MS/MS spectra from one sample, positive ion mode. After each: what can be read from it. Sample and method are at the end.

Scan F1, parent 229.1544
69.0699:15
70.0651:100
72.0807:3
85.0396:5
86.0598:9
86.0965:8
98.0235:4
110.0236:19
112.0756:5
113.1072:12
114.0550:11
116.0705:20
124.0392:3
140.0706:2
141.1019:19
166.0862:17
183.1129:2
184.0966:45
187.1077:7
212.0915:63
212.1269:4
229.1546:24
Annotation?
Ion C11H21N2O3+, likely [M+H]+ of C11H20N2O3; structure open. RT = 2.0 min.
Assigned peaks: 229.1546: C11H21N2O3+ precursor | 212.1269: C11H18NO3+ (NH3 lost) | 187.1077: C8H15N2O3+ (C3H6 lost) | 184.0966: C9H14NO3+ (C2H7N lost) | 166.0862: C9H12NO2+ (C2H9NO lost) | 141.1019: C7H13N2O+ (C4H8O2 lost) | 116.0705: C5H10NO2+ | 114.0550: C5H8NO2+ | 113.1072: C6H13N2+ | 112.0756: C6H10NO+ | 110.0236: C5H4NO2+ | 98.0235: C4H4NO2+ | 86.0965: C5H12N+ | 86.0598: C4H8NO+ | 85.0396: C3H5N2O+ | 70.0651: C4H8N+ | 69.0699: C5H9+
Candidates for C11H20N2O3 [M+H]+, with the chance of each: 0.10 1-(6-aminohexanoyl)pyrrolidine-2-carboxylic acid, NCCCCCC(=O)N1CCCC1C(=O)O (in silico) | 0.90 not listed

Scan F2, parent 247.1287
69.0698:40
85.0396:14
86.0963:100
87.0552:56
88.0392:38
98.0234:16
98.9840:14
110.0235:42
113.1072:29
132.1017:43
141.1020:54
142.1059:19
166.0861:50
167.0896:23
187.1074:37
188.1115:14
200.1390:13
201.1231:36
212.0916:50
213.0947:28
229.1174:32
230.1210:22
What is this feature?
Tentative: aspartylleucine (C10H18N2O5, [M+H]+), CC(C)CC(NC(=O)C(N)CC(=O)O)C(=O)O, or a close isomer. RT = 2.0 min.
Assigned peaks: 229.1174: C10H17N2O4+ (H2O lost) | 212.0916: C10H14NO4+ (H2O + NH3 lost) | 201.1231: C9H17N2O3+ (CH2O2 lost) | 187.1074: C8H15N2O3+ (C2H4O2 lost) | 166.0861: C9H12NO2+ (CH7NO3 lost) | 141.1020: C7H13N2O+ | 132.1017: C6H14NO2+ | 113.1072: C6H13N2+ | 110.0235: C5H4NO2+ | 98.0234: C4H4NO2+ | 88.0392: C3H6NO2+ | 87.0552: C3H7N2O+ | 86.0963: C5H12N+ | 85.0396: C3H5N2O+ | 69.0698: C5H9+

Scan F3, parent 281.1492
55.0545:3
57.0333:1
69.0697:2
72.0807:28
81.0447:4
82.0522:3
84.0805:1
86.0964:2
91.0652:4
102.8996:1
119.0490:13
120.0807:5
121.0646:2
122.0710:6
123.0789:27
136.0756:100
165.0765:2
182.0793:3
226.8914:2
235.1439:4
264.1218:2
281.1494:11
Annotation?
C14H20N2O4, [M+H]+: Tyrosyl-Valine or an isomer (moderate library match). CC(C)C(NC(=O)C(N)Cc1ccc(O)cc1)C(=O)O. RT = 2.0 min.
Assigned peaks: 281.1494: C14H21N2O4+ precursor | 264.1218: C14H18NO4+ (NH3 lost) | 235.1439: C13H19N2O2+ (CH2O2 lost) | 136.0756: C8H10NO+ | 121.0646: C8H9O+ | 119.0490: C8H7O+ | 86.0964: C5H12N+ | 72.0807: C4H10N+

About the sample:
Source: Mus musculus
MS platform: Q Exactive
Genotype: wild type
Extract: 70% methanol
Material: feces
Study: BAAT knockout mouse metabolome
Tags: Mouse, bile acid, BAAT
Repository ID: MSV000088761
